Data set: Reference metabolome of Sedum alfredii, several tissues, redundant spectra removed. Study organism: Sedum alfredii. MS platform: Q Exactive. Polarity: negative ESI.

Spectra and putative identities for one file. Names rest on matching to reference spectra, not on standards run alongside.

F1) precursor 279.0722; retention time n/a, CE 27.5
strong (>30%): 103.0037 [C3H3O4-]
medium (5-30%): 59.0138 [C2H3O2-] 71.0138 [C3H3O2-] 73.0295 [C3H5O2-] 87.0452 [C4H7O2-] 103.0401 [C4H7O3-] 279.0721 [precursor]
weak (<5%): 61.9883 68.9957 75.0088 83.0140 97.0294 110.0247 112.9857 113.0246 115.0400 145.0507 243.0620
What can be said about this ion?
Ion C10H15O9-, likely [M-H]- of C10H16O9; structure open. Confidence 0.95.

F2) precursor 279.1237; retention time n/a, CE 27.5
strong (>30%): 175.1127 [C12H15O-] 219.1026 [C13H15O3- (loss of C2H4O2)]
medium (5-30%): 59.0138 [C2H3O2-] 69.9691 119.0503 [C8H7O-] 139.0764 [C8H11O2-] 145.0656 [C10H9O-] 157.0661 [C11H9O-] 159.0816 [C11H11O-] 160.0893 [C11H12O-•] 173.0974 [C12H13O-]
weak (<5%): 133.1026 [C10H13-] 163.0405 176.1160 205.1234 217.1233 219.1244 220.1050
Identity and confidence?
The ion is C15H19O5-. Confidence 1.00.

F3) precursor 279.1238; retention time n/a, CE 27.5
strong (>30%): 58.0298 175.1127 [C12H15O-] 219.1026 [C13H15O3- (loss of C2H4O2)] 238.1443
medium (5-30%): 59.0137 [C2H3O2-] 115.0034 [C4H3O4-] 119.0501 [C8H7O-] 133.0144 [C4H5O5-] 137.0971 [C9H13O-] 145.0656 [C10H9O-] 159.0817 [C11H11O-] 160.0894 [C11H12O-•] 163.0397 [C9H7O3-] 173.0964 220.1330 235.1333 236.1654
weak (<5%): 217.1215
Identity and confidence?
The ion is C15H19O5-. Confidence 1.00.

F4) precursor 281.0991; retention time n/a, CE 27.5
strong (>30%): 61.9883
medium (5-30%): 58.9961 59.0138 [C2H3O2-]
weak (<5%): 71.0138 74.9911 87.0090 88.0406 96.9601 135.0452 136.9916 179.0353 218.1028 239.1301
Which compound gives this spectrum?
The ion is C9H17N2O8-. Confidence 0.96.

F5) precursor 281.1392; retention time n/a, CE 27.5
strong (>30%): 137.0972 [C9H13O-] 239.1288 [C13H19O4- (loss of C2H2O)]
medium (5-30%): 57.0345 [C3H5O-] 59.0138 [C2H3O2-] 119.0866 [C9H11-] 177.1284 [C12H17O-] 221.1183 [C13H17O3- (loss of C2H4O2)] 240.1320 281.1394 [precursor]
weak (<5%): 121.0660 138.1008 149.0972 161.0972
Best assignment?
Ion C15H21O5-, likely [M-H]- of C15H22O5; structure open. Confidence 0.99.

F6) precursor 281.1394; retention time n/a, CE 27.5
strong (>30%): 59.0138 [C2H3O2-] 237.1495 [C14H21O3- (loss of CO2)]
medium (5-30%): 57.0343 [C3H5O-] 85.0296 [C4H5O2-] 98.0373 135.0453 [C8H7O2-] 179.0350 [C9H7O4-] 195.1389 [C12H19O2- (loss of C3H2O3)] 219.1393 [C14H19O2- (loss of CH2O3)]
weak (<5%): 69.0347 135.0820 137.0972 175.1126 199.1117 203.1083 223.8145 227.8434 237.0915
What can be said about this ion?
Ion C15H21O5-, likely [M-H]- of C15H22O5; structure open. Class: Prenol lipids. Confidence 0.97.
Chance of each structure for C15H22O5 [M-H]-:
  artemisinin, CC1CCC2C(C)C(=O)OC3OC4(C)CCC1C32OO4: 0.48
  Artemisinin G, CC(=O)OC1OC(=O)C(C)C2CCC(C)C3CCOC132: 0.09
  other: 0.43

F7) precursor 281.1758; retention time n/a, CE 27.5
strong (>30%): 111.0816 [C7H11O-] 169.0870 [C9H13O3-] 239.1288 [C13H19O4- (loss of C3H6)] 281.1753 [precursor]
medium (5-30%): 59.0138 [C2H3O2-] 125.0973 [C8H13O-] 137.0972 [C9H13O-] 183.1030 [C10H15O3- (loss of C6H10O)] 235.1704 [C15H23O2- (loss of CH2O2)] 263.1652 [C16H23O3- (loss of H2O)]
weak (<5%): 57.0345 [C3H5O-] 119.0866 141.0921 [C8H13O2-] 151.0764 153.0916 171.1031 [C9H15O3-] 199.0974 [C10H15O4- (loss of C6H10)] 219.1751
What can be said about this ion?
The ion is C16H25O4-. Confidence 1.00.

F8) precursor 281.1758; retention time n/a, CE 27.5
strong (>30%): 59.0138 [C2H3O2-] 137.0972 [C9H13O-] 169.0870 [C9H13O3-] 239.1288 [C13H19O4- (loss of C3H6)] 281.1754 [precursor]
medium (5-30%): 57.0345 [C3H5O-] 111.0816 [C7H11O-] 116.9285 119.0863 [C9H11-] 125.0973 [C8H13O-] 177.1286 [C12H17O-] 183.1027 [C10H15O3- (loss of C6H10O)] 221.1194 [C13H17O3- (loss of C3H8O)] 235.1700 240.1323 263.1652 [C16H23O3- (loss of H2O)]
weak (<5%): 153.0924 [C9H13O2-] 170.0908
What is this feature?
The ion is C16H25O4-. Confidence 1.00.

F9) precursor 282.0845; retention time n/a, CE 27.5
strong (>30%): 150.0421 [C5H4N5O- from *n1cnc2c(=O)nc(N)[nH]c21] 282.0843 [precursor]
medium (5-30%): 108.0204 [C4H2N3O-] 133.0156
weak (<5%): 61.9883 82.0409 [C3H4N3-] 107.0363 [C4H3N4-] 126.0309 [C4H4N3O2-] 151.0467
Which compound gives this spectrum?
Neutral formula C10H13N5O5 ([M-H]-); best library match Guanosine, SMILES Nc1nc(=O)c2ncn(C3OC(CO)C(O)C3O)c2[nH]1. Belongs to Nucleosides, nucleotides, and analogues / Purine nucleosides.

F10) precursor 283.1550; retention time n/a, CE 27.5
strong (>30%): 241.1444 [C13H21O4- (loss of C2H2O)]
medium (5-30%): 59.0138 [C2H3O2-] 83.0503 [C5H7O-] 163.1128 [C11H15O-] 195.1389 [C12H19O2- (loss of C3H4O3)] 223.1339 [C13H19O3- (loss of C2H4O2)] 242.1480 283.1549 [precursor]
weak (<5%): 57.0345 [C3H5O-] 97.0659 123.0818 137.0972 139.1129 149.0972 165.1286 177.1284 179.1441 224.1369
Best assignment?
The ion is C15H23O5-. Confidence 1.00.

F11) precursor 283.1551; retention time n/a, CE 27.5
strong (>30%): 59.0138 [C2H3O2-]
weak (<5%): 137.0607
Best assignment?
Ion C15H23O5-, likely [M-H]- of C15H24O5; structure open. Confidence 0.92.

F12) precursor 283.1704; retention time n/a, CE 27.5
strong (>30%): 107.0503 [C7H7O-] 163.1130 [C11H15O-] 283.1704 [precursor]
medium (5-30%): 59.0138 [C2H3O2-]
weak (<5%): 108.0537 164.1163 241.1450 268.0375
Which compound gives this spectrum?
Ion C19H23O2-, likely [M-H]- of C19H24O2; structure open. Class: Benzene and substituted derivatives. Confidence 1.00.
Chance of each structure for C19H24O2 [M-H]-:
  Cc1ccc(O)c(Cc2cc(C)cc(C(C)(C)C)c2O)c1: 0.39
  3-butyl-2-[(2-hydroxy-5-methylphenyl)methyl]-4-methylphenol, CCCCc1c(C)ccc(O)c1Cc1cc(C)ccc1O: 0.03
  other: 0.58

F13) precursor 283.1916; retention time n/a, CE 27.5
strong (>30%): 59.0138 [C2H3O2-] 283.1925 [precursor]
medium (5-30%): 57.0344 [C3H5O-] 61.9882 79.9573 113.0973 [C7H13O-] 121.1024 [C9H13-] 137.0972 [C9H13O-] 139.1128 [C9H15O-] 141.0924 [C8H13O2-] 153.0919 [C9H13O2-] 169.0869 [C9H13O3-] 183.1027 [C10H15O3-] 203.1801 219.1389 [C14H19O2- (loss of C2H8O2)] 241.1453 [C13H21O4- (loss of C3H6)] 265.1805 268.0379
Best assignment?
The ion is C16H27O4-. Confidence 0.94.

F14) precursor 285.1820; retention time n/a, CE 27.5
strong (>30%): 59.0138 [C2H3O2-]
medium (5-30%): 119.0503 [C8H7O-] 120.9966 225.1609 [C12H21N2O2- (loss of C2H4O2)]
weak (<5%): 61.9884 83.0503 145.0620
Annotation?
The ion is C14H25N2O4-. Confidence 0.99.
Chance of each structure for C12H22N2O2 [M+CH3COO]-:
  1,8-diazacyclotetradecane-2,7-dione, O=C1CCCCC(=O)NCCCCCCN1: 0.22
  other: 0.78

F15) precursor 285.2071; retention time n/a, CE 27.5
strong (>30%): 59.0138 [C2H3O2-] 285.2071 [precursor]
medium (5-30%): 113.0972 [C7H13O-] 243.1599
weak (<5%): 60.0172 61.9883 78.9591 83.0503 111.0814 116.9284 133.0296 151.0036 197.1544 211.1335 225.1494 225.1846 241.1345 267.1958
Annotation?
Ion C16H29O4-, likely [M-H]- of C16H30O4; structure open. Confidence 0.91.

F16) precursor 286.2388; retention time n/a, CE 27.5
strong (>30%): 286.2387 [precursor]
medium (5-30%): 59.0138 [C2H3O2-]
weak (<5%): 60.0170 61.9882 70.0297 [C3H4NO-] 74.0611 [C3H8NO-] 99.9255 116.9287 117.0711 [C9H9-] 118.0509 [C4H8NO3-] 136.0165 205.0872 240.2340 [C15H30NO- (loss of CH2O2)] 242.2121 244.1633 268.2275 284.2227
Annotation?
The ion is C16H32NO3-. Confidence 1.00.

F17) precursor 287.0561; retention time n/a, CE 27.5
strong (>30%): 125.0245 [C6H5O3-] 259.0610 287.0561 [precursor]
medium (5-30%): 57.0345 [C3H5O-] 59.0138 65.0032 [C4HO-] 83.0139 [C4H3O2-] 107.0138 151.0036 152.0116 173.0605 [C11H9O2-] 177.0557 178.9986 201.0557 [C12H9O3- (loss of C3H2O3)] 215.0708 227.1290 243.0663 [C14H11O4- (loss of CO2)] 260.0649
Identity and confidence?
[M-H]- of Dihydrokaempferol (C15H12O6); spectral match. O=C1c2c(O)cc(O)cc2OC(c2ccc(O)cc2)C1O The isomer Maesopsin (O=C1c2c(O)cc(O)cc2OC1(O)Cc1ccc(O)cc1) fits about as well.

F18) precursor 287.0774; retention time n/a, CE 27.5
strong (>30%): 59.0138 [C2H3O2-] 113.0245 [C5H5O3-]
medium (5-30%): 95.0139 [C5H3O2-] 98.0610 108.0452 152.0356 170.0458 227.0560 [C10H11O6- (loss of C2H4O2)]
weak (<5%): 61.9884 67.0189 83.0142 99.0276 137.0430 155.0536 165.0554 199.0432 209.0453 244.1301
What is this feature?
The ion is C12H15O8-. Confidence 0.99.

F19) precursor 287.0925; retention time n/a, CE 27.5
strong (>30%): 134.0374 [C8H6O2-•] 137.0244 [C7H5O3-] 149.0607 [C9H9O2-]
medium (5-30%): 91.0189 109.0295 [C6H5O2-] 135.0089
weak (<5%): 59.0139 93.0346 106.0423 108.0219 135.0408 138.0273 150.0640 153.0196
Which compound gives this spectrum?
The ion is C16H15O5-. Confidence 1.00.

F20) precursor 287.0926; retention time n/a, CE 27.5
strong (>30%): 93.0346 [C6H5O-] 134.0375 [C8H6O2-•] 137.0245 [C7H5O3-] 149.0609 [C9H9O2-]
medium (5-30%): 121.0298 [C7H5O2-] 150.0642
weak (<5%): 59.0138 94.0380 96.9600 106.0426 108.0217 135.0410 138.0275 147.0455 269.0826 287.0927 [precursor]
Annotation?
The ion is C16H15O5-. Confidence 1.00.
